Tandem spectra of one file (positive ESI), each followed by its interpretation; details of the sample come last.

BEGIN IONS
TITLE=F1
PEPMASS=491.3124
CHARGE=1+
69.0703 10 C5H9+
81.0702 12 C6H9+
84.0811 100 C5H10N+
86.0967 16 C5H12N+
95.0858 10 C7H11+
100.1124 12 C6H14N+
104.1073 18 C5H14NO+
128.0712 27 C6H10NO2+
128.1076 15 C7H14NO+
130.0869 45 C6H12NO2+
166.1596 21 C11H20N+
183.1864 20 C11H23N2+
255.1708 31 C13H23N2O3+
327.1963 12 C21H27O3+
405.2387 9 C22H33N2O5+ loss of C5H10O
473.3019 71 C27H41N2O5+ loss of H2O
474.3051 22
491.3142 14 C27H43N2O6+ precursor
END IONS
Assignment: Best ion formula, uncertain: C27H43N2O6+. It comes off at 4.0 min.

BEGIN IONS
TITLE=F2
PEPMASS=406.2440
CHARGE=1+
67.0547 10 C5H7+
81.0702 6 C6H9+
83.0858 7 C6H11+
95.0858 5 C7H11+
97.1015 23 C7H13+
107.0859 10 C8H11+
109.1016 22 C8H13+
125.0967 41 C8H13O+
135.0811 5 C9H11O+
137.0465 9
155.1072 29 C9H15O2+
171.1020 18 C9H15O3+
173.1179 59 C9H17O3+
174.1212 6
189.1130 100 C9H17O4+
190.1164 12
353.2482 8
371.2589 6
END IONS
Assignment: Ion C19H36NO8+, likely [M+NH4]+ of C19H32O8; structure open. It comes off at 4.0 min.
Candidates for C19H32O8 [M+NH4]+, with the chance of each: 9-(8-carboxyoctanoyloxymethoxy)-9-oxononanoic acid, O=C(O)CCCCCCCC(=O)OCOC(=O)CCCCCCCC(=O)O: 20%; O=C(O)CCCCCCCC(=O)OC(CCCCCCCC(=O)O)C(=O)O (in silico): 3%; other: 77%

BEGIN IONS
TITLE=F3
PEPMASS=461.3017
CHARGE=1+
69.0703 24 C5H9+
81.0702 20 C6H9+
84.0810 100 C5H10N+
95.0857 31 C7H11+
107.0859 20 C8H11+
109.1016 22 C8H13+
119.0860 17 C9H11+
121.1017 17
130.0869 43 C6H12NO2+
133.0654 16 C9H9O+
133.1019 21 C10H13+
274.1443 70 C16H20NO3+
337.1765 89 C17H25N2O5+
338.1798 16
375.2281 29 C21H31N2O4+ loss of C5H10O
393.2391 51 C21H33N2O5+ loss of C5H8
405.2391 21 C22H33N2O5+ loss of C4H8
461.3015 24 C26H41N2O5+ precursor
END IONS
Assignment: Ion formula C26H41N2O5+; adduct and structure open. It comes off at 4.0 min.

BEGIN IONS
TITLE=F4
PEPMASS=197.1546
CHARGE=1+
57.0341 100 C3H5O+
74.0968 36
81.0702 33 C6H9+
93.0701 39 C7H9+
95.0857 17 C7H11+
105.0703 15 C8H9+ loss of C4H12O2
106.9923 17
107.0858 90 C8H11+ loss of C4H10O2
113.9641 38
115.9646 41
121.1017 59
123.1173 46 C9H15+ loss of C3H6O2
125.0030 23
125.0967 88 C8H13O+ loss of C4H8O
135.0811 18 C9H11O+ loss of C3H10O
143.0863 15
158.1544 41
179.1437 25 C12H19O+ loss of H2O
END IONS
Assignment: Ion formula C12H21O2+; adduct and structure open. It comes off at 4.0 min.

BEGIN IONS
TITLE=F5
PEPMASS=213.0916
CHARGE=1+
67.0547 13 C5H7+
81.0702 20 C6H9+
91.0544 13 C7H7+
93.0701 15 C7H9+
98.9844 10
103.0544 8 C8H7+
107.0495 35 C7H7O+
107.0858 10
121.1016 7
131.9303 21
133.1019 7
135.0446 100 C8H7O2+ loss of C6H6
135.1173 10
149.1328 10
149.9408 43
167.0861 8 C13H11+ loss of CH2O2
172.9570 8
213.0918 93 C14H13O2+ precursor
END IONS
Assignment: Ion C14H13O2+, likely [M+H]+ of C14H12O2; structure open. It comes off at 4.1 min.
Candidates for C14H12O2 [M+H]+, with the chance of each: Pinosylvin, Oc1cc(O)cc(C=Cc2ccccc2)c1: 11%; 4-[(E)-2-phenylethenyl]benzene-1,2-diol, Oc1ccc(C=Cc2ccccc2)cc1O: 5%; 2-phenyl-2,3-dihydro-1-benzofuran-5-ol, Oc1ccc2c(c1)CC(c1ccccc1)O2: 4%; other: 80%

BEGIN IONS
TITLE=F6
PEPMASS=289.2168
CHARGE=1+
81.0702 20 C6H9+
93.0701 24 C7H9+
95.0857 23 C7H11+
105.0702 14 C8H9+
107.0859 19 C8H11+
109.1015 19 C8H13+
119.0861 14 C9H11+
121.1017 100
123.1173 26 C9H15+
133.1019 15 C10H13+
135.1174 26 C10H15+
147.1174 22 C11H15+
159.1172 18 C12H15+
161.0600 14 C10H9O2+
227.1435 49 C16H19O+ loss of C3H10O
243.2113 41 C18H27+ loss of CH2O2
245.1541 47 C16H21O2+ loss of C3H8
289.2169 23 C19H29O2+ precursor
END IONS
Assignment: Ion formula C19H29O2+; adduct and structure open. It comes off at 4.1 min.

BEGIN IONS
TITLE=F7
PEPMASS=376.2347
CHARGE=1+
67.0547 34 C5H7+
81.0702 42 C6H9+
93.0702 30 C7H9+
95.0858 69 C7H11+
107.0859 33 C8H11+
109.1016 42 C8H13+
119.0860 26 C9H11+
121.1017 30
123.0809 37 C8H11O+
125.0967 21 C8H13O+
131.0861 18 C10H11+
135.1176 16 C10H15+
137.0968 47 C9H13O+
147.1176 16 C11H15+
151.0759 27 C9H11O2+
155.1071 100 C9H15O2+
173.1178 17 C9H17O3+
357.2043 25
END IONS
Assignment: Ion C18H34NO7+, likely [M+NH4]+ of C18H30O7; structure open. It comes off at 4.1 min.

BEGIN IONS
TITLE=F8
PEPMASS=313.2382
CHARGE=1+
67.0547 25 C5H7+
71.0859 38 C5H11+
81.0702 28 C6H9+
93.0701 22 C7H9+
95.0857 26 C7H11+
99.0807 43 C6H11O+
107.0859 21 C8H11+
109.1016 25 C8H13+
121.1017 17
135.1174 21 C10H15+
141.1281 68 C9H17O+
163.1121 22 C11H15O+
169.1228 31 C10H17O2+
251.1799 27
269.1905 51
277.2168 66 C18H29O2+ loss of 2 H2O
295.2274 100 C18H31O3+ loss of H2O
296.2307 23
END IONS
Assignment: Ion formula C18H33O4+; adduct and structure open. It comes off at 4.2 min.

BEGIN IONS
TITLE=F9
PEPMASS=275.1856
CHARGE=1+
81.0702 62 C6H9+
83.0859 38 C6H11+
93.0702 43 C7H9+
95.0858 61 C7H11+
105.0703 37 C8H9+
107.0859 51 C8H11+
109.1016 36 C8H13+
119.0861 37 C9H11+
121.1017 79
133.1018 35 C10H13+
135.1174 38 C10H15+
147.0811 42 C10H11O+
147.1175 100 C11H15+
163.1485 61 C12H19+
175.1125 52 C12H15O+
181.1593 39 C12H21O+ loss of C2H6O4
193.1234 84 C12H17O2+ loss of C2H10O3
259.1731 76
END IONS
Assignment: Ion C14H27O5+, likely [M+H]+ of C14H26O5; structure open. It comes off at 4.2 min.
Candidates for C14H26O5 [M+H]+, with the chance of each: dimethyl 3-hydroxydodecanedioate, COC(=O)CCCCCCCCC(O)CC(=O)OC: 14%; dimethyl 6-(hydroxymethyl)undecanedioate, COC(=O)CCCCC(CO)CCCCC(=O)OC: 4%; other: 82%

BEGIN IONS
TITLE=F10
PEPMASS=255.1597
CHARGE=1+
69.0703 12 C5H9+
81.0702 15 C6H9+
95.0857 16 C7H11+
109.1015 22 C8H13+
119.0862 14 C9H11+
131.0862 11 C10H11+
139.0760 16 C8H11O2+
147.1176 13 C11H15+
149.1330 12 C11H17+
167.1436 12 C11H19O+ loss of C3H4O3
175.1126 12 C12H15O+ loss of C2H8O3
175.1488 12 C13H19+ loss of CH4O4
191.1440 11 C13H19O+ loss of CH2O2 + H2O
193.1237 18 C12H17O2+ loss of C2H6O2
195.1390 100 C12H19O2+ loss of C2H4O2
196.1423 16
237.1495 16 C14H21O3+ loss of H2O
255.1597 12 C14H23O4+ precursor
END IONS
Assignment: Ion formula C14H23O4+; adduct and structure open. It comes off at 4.2 min.

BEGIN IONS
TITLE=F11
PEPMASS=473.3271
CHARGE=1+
81.0702 30 C6H9+
95.0857 42 C7H11+
107.0859 40 C8H11+
109.1016 35 C8H13+
119.0861 38 C9H11+
121.1017 30
133.1018 27 C10H13+
135.1174 34 C10H15+
145.1018 32 C11H13+
147.1174 28 C11H15+
149.0966 100 C10H13O+
159.1171 29 C12H15+
161.1328 30 C12H17+
173.1332 45 C13H17+
185.1333 40
187.1490 45 C14H19+
191.1438 26 C13H19O+
233.1542 27
END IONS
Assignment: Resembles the [M+H-H2O]+ spectrum of Asiatic Acid (CC1CCC2(C(=O)O)CCC3(C)C(=CCC4C5(C)CC(O)C(O)C(C)(CO)C5CCC43C)C2C1C, m/z 471.3469); the precursor differs by +O -CH2. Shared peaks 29, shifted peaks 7. Ion formula C29H45O5+. The link is tentative. It comes off at 4.2 min.

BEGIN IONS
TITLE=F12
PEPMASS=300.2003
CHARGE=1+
67.0547 22 C5H7+
69.0703 16 C5H9+
79.0545 32 C6H7+
81.0702 33 C6H9+
93.0701 47 C7H9+
95.0857 27 C7H11+
107.0859 38 C8H11+
109.1015 22 C8H13+
121.1017 35
123.1173 20 C9H15+
131.0862 15 C10H11+
133.1018 18 C10H13+
139.0761 15 C8H11O2+
145.1018 18 C11H13+
161.1329 16 C12H17+
163.1485 100 C12H19+
253.1956 17
283.1731 33 C16H27O2S+ loss of NH3
END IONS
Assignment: Ion formula C16H30NO2S+; adduct and structure open. It comes off at 4.2 min.

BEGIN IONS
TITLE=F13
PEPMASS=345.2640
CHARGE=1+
67.0547 50 C5H7+
69.0703 27 C5H9+
71.0496 35 C4H7O+
79.0545 25 C6H7+
81.0702 79 C6H9+
93.0702 52 C7H9+
95.0858 100 C7H11+
97.1015 25 C7H13+
107.0859 53 C8H11+
109.1016 46 C8H13+
121.1017 93
133.1019 29 C10H13+
135.1175 65 C10H15+
139.1125 34 C9H15O+
147.1174 29 C11H15+
149.1330 25 C11H17+
259.2063 28 C18H27O+ loss of CH10O4
277.2169 57 C18H29O2+ loss of CH8O3
END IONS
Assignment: Ion C19H37O5+, likely [M+H]+ of C19H36O5; structure open. Likely class: Fatty Acyls. It comes off at 4.2 min.

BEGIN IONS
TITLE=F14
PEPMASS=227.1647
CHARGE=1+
67.0547 15 C5H7+
71.0496 100 C4H7O+
79.0546 6 C6H7+
81.0702 27 C6H9+
93.0701 15 C7H9+
95.0858 14 C7H11+
107.0859 6 C8H11+
116.9521 5
131.0862 4 C10H11+ loss of C3H12O3
133.1018 5 C10H13+ loss of C3H10O3
135.1174 13 C10H15+ loss of C3H8O3
149.1330 7 C11H17+ loss of C2H6O3
159.1171 9 C12H15+ loss of CH8O3
163.9406 4
163.9653 8
END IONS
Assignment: Ion formula C13H23O3+; adduct and structure open. It comes off at 4.3 min.

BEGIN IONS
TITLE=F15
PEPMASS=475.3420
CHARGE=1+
81.0702 66 C6H9+
95.0858 100 C7H11+
105.0703 40 C8H9+
107.0859 75 C8H11+
109.1016 66 C8H13+
119.0861 57 C9H11+
121.1017 65
133.1018 66 C10H13+
135.1175 42 C10H15+
145.1018 45 C11H13+
147.1174 53 C11H15+
149.0966 43 C10H13O+
159.1172 53 C12H15+
161.1329 44 C12H17+
163.1484 39 C12H19+
173.1333 55 C13H17+
175.1488 48 C13H19+
189.1647 44 C14H21+
END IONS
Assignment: Ion formula C29H47O5+; adduct and structure open. It comes off at 4.3 min.

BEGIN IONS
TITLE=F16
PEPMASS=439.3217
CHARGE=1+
81.0702 46 C6H9+
93.0702 46 C7H9+
95.0858 100 C7H11+
107.0859 62 C8H11+
109.1016 78 C8H13+
119.0861 57 C9H11+
121.1017 66
133.1018 56 C10H13+
135.1175 49 C10H15+
147.1174 50 C11H15+
149.1330 45 C11H17+
159.1172 45 C12H15+
161.1329 49 C12H17+
173.1332 49 C13H17+
175.1488 45 C13H19+
187.1490 43 C14H19+
189.1646 44 C14H21+
201.1648 45 C15H21+
END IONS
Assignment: Ion formula C29H43O3+; adduct and structure open. It comes off at 4.3 min.

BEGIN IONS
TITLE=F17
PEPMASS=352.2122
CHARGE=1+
95.0858 6 C7H11+
107.0859 11 C8H11+
113.0601 10 C6H9O2+
133.1018 6 C10H13+
139.0761 13 C8H11O2+
145.1018 12 C11H13+
167.1072 12 C10H15O2+
177.1280 8 C12H17O+
185.0969 21 C13H13O+
259.2061 7 C18H27O+ loss of CH3NO4
271.1697 31 C18H23O2+ loss of CH7NO3
272.1731 7
287.2010 8
289.1805 100 C18H25O3+ loss of CH5NO2
290.1837 21
305.2117 13
335.1860 48 C19H27O5+ loss of NH3
336.1892 10
END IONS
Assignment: Ion C19H30NO5+, likely [M+NH4]+ of C19H26O5; structure open. It comes off at 4.3 min.

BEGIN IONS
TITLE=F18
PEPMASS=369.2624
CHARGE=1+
74.0717 2
81.0701 2 C6H9+
93.0701 1 C7H9+
95.0858 2 C7H11+
107.0858 4 C8H11+
109.1016 2 C8H13+
121.1017 2
133.1018 1 C10H13+
149.0967 2 C10H13O+
159.1172 1 C12H15+
167.1071 11 C10H15O2+
168.1105 4
287.2011 2
305.2115 2
306.2152 1
333.2064 2
334.2095 2
369.2619 100 C19H38NaO5+ precursor
END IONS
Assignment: Ion C19H38NaO5+, likely [M+Na]+ of C19H38O5; structure open. Likely class: Fatty Acyls. Another ion of the same compound would help confirm this. It comes off at 4.4 min.

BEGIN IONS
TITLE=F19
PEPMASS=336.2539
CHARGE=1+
81.0702 8 C6H9+
95.0857 10 C7H11+
109.1016 26 C8H13+
123.1173 24 C9H15+
133.1018 11 C10H13+
147.1174 17 C11H15+
151.1122 13 C10H15O+
159.1172 8 C12H15+
193.1232 20 C12H17O2+
199.1491 10
255.2112 46 C19H27+ loss of CH7NO3
256.2148 10
273.2218 86 C19H29O+ loss of CH5NO2
274.2251 20
301.2168 57 C20H29O2+ loss of H2O + NH3
302.2202 14
319.2274 100 C20H31O3+ loss of NH3
320.2309 22
END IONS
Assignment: Ion formula C20H34NO3+; adduct and structure open. It comes off at 4.4 min.

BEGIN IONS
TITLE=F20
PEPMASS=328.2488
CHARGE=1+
67.0547 27 C5H7+
69.0703 36 C5H9+
79.0546 20 C6H7+
81.0702 39 C6H9+
83.0859 31 C6H11+
93.0702 28 C7H9+
95.0858 37 C7H11+
97.1015 64 C7H13+
107.0859 94 C8H11+
109.1016 23 C8H13+
121.1017 24
125.0967 100 C8H13O+
133.1019 21 C10H13+
189.1130 95 C9H17O4+
275.2011 100 C18H27O2+ loss of 2 H2O + NH3
276.2046 24
293.2117 23 C18H29O3+ loss of H2O + NH3
298.1319 20
END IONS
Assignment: Ion formula C18H34NO4+; adduct and structure open. It comes off at 4.4 min.

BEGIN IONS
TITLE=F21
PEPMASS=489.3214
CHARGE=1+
81.0702 60 C6H9+
95.0857 98 C7H11+
107.0859 100 C8H11+
109.1016 82 C8H13+
119.0860 81 C9H11+
121.1017 81
133.1018 70 C10H13+
147.1174 73 C11H15+
159.1171 71 C12H15+
161.1328 71 C12H17+
163.1484 62 C12H19+
173.1331 99 C13H17+
175.1487 87 C13H19+
187.1488 99 C14H19+
189.1646 61 C14H21+
233.1541 79 C15H21O2+
407.2950 66 C28H39O2+ loss of CH6O4
425.3060 73 C28H41O3+ loss of CH2O2 + H2O
END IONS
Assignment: Ion C29H45O6+, likely [M+H]+ of C29H44O6; structure open. It comes off at 4.4 min.
Candidates for C29H44O6 [M+H]+, with the chance of each: CC1(C)CCC2(C(=O)O)CCC3=C(CCC4C3(C)CCC3C4(C)CC(O)C(O)C3(C)C(=O)O)C2C1: 16%; other: 84%

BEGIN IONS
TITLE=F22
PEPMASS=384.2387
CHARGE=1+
107.0859 40 C8H11+
121.1016 5
149.0966 10 C10H13O+
163.0756 4 C10H11O2+
167.1071 100 C10H15O2+
168.1104 12
285.1855 9 C19H25O2+ loss of CH9NO4
303.1961 13 C19H27O3+ loss of CH7NO3
321.2066 7 C19H29O4+ loss of CH5NO2
331.1910 18 C20H27O4+ loss of 2 H2O + NH3
332.1943 4
349.2017 5 C20H29O5+ loss of H2O + NH3
END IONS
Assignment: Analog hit: 9-hydroxy-7-(2-hydroxypropan-2-yl)-1,4a-dimethyl-2,3,4,9,10,10a-hexahydrophenanthrene-1-carboxylic acid | CC(C)(O)c1ccc2c(c1)C(O)CC1C(C)(C(=O)O)CCCC21C | [M+NH4]+ | delta +34.0055 | +H2O2. (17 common, 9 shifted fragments) That gives C20H30O6 ([M+NH4]+). Probably two hydroxyls across a double bond; the site is not known. The scaffold is a hypothesis. It comes off at 4.5 min.

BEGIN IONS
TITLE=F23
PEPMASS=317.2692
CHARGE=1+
55.0548 28 C4H7+
67.0547 27 C5H7+
69.0703 86 C5H9+
81.0702 59 C6H9+
83.0858 88 C6H11+
95.0858 65 C7H11+
97.1015 100 C7H13+
107.0859 28 C8H11+
109.1016 50 C8H13+
111.1172 44 C8H15+
121.1017 39
123.1173 28 C9H15+
133.1018 29 C10H13+
135.1174 31 C10H15+
147.1174 30 C11H15+
245.2269 39 C18H29+ loss of H8O4
263.2375 46 C18H31O+ loss of 3 H2O
281.2481 32 C18H33O2+ loss of 2 H2O
END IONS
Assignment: Ion C18H37O4+, likely [M+H]+ of C18H36O4; structure open. It comes off at 4.5 min.

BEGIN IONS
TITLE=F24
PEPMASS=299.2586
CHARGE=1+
55.0548 44
57.0704 27 C4H9+
67.0547 34 C5H7+
69.0703 100 C5H9+
81.0702 68 C6H9+
83.0858 90 C6H11+
93.0702 29 C7H9+
95.0858 73 C7H11+
97.1015 96 C7H13+
107.0859 39 C8H11+
109.1016 48 C8H13+
111.1172 36 C8H15+
121.1017 45
133.1018 42 C10H13+
135.1175 31 C10H15+
147.1175 28 C11H15+
149.1330 29 C11H17+
253.1956 45
END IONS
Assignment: Level 3: related to FA 18:2, with +H2O (+18.0106 Da). (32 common, 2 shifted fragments) That gives C18H35O3+. Probably water added: a hydrated form, or a less dehydrated ion of the same compound; the site is not known. Treat the relationship as a lead only. It comes off at 4.5 min.

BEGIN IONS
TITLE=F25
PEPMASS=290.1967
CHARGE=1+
67.0547 9 C5H7+
81.0702 9 C6H9+
93.0701 11 C7H9+
109.1017 14 C8H13+
111.0445 24 C6H7O2+
135.1175 11 C10H15+
147.1175 9 C11H15+
153.1279 17 C10H17O+
163.1121 31 C11H15O+
173.0968 9 C12H13O+
181.1230 41 C11H17O2+
191.1075 47 C12H15O2+ loss of C2H13NO3
209.1180 22 C12H17O3+ loss of C2H11NO2
227.1284 100 C12H19O4+ loss of C2H9NO
227.1430 14
228.1316 13
241.1440 45 C13H21O4+ loss of CH7NO
245.1541 16
END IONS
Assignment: Ion C14H28NO5+, likely [M+NH4]+ of C14H24O5; structure open. It comes off at 4.5 min.

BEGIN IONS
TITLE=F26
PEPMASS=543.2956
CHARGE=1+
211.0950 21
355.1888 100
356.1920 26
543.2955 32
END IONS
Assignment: No confident match or formula. It comes off at 4.5 min.

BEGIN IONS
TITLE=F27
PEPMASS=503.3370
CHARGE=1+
67.0547 50 C5H7+
81.0702 68 C6H9+
93.0701 69 C7H9+
95.0857 99 C7H11+
105.0702 54 C8H9+
107.0858 77 C8H11+
109.1017 100 C8H13+
119.0861 76 C9H11+
121.1017 65
125.0966 54 C8H13O+
133.1019 69 C10H13+
135.1175 63 C10H15+
145.1018 50 C11H13+
147.1176 55 C11H15+
149.0968 47 C10H13O+
159.1171 57 C12H15+
161.1328 50 C12H17+
173.1331 70 C13H17+
END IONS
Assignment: Ion formula C30H47O6+; adduct and structure open. It comes off at 4.6 min.

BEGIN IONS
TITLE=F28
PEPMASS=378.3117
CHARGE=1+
81.0702 4 C6H9+
93.0700 4 C7H9+
95.0605 11 C5H7N2+
95.0857 6 C7H11+
109.1015 4 C8H13+
119.0860 4 C9H11+
121.0653 5 C8H9O+
255.1749 5
303.2806 4 C20H35N2+ loss of C2H5NO2
305.2956 43 C20H37N2+ loss of C2H3NO2
306.2991 11
317.2950 4
332.3065 68 C21H38N3+ loss of CH2O2
333.3098 15
334.3228 10 C21H40N3+ loss of CO2
335.3252 4
361.2873 6 C22H37N2O2+ loss of NH3
378.3122 100 C22H40N3O2+ precursor
END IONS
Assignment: Ion C22H40N3O2+, likely [M+H]+ of C22H39N3O2; structure open. It comes off at 4.6 min.

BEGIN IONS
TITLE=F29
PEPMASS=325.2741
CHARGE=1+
57.0705 20 C4H9+
67.0547 24 C5H7+
69.0703 52 C5H9+
81.0702 77 C6H9+
83.0858 59 C6H11+
93.0701 23 C7H9+
95.0857 100 C7H11+
97.1014 26 C7H13+
107.0858 29 C8H11+
109.1016 77 C8H13+
111.0809 30 C7H11O+
121.1017 53
123.1173 47 C9H15+
133.1018 18 C10H13+
135.1174 34 C10H15+
137.1332 28 C10H17+
149.1329 16 C11H17+
307.2635 19 C20H35O2+ loss of H2O
END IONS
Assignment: Ion formula C20H37O3+; adduct and structure open. It comes off at 4.6 min.

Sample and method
Sample origin: Mus musculus
Mass spectrometer: Q Exactive
Preparation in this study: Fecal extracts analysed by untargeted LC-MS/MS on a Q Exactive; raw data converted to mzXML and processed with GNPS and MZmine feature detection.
Material: feces
Study: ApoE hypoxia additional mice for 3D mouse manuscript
Keywords: bile acids, murine
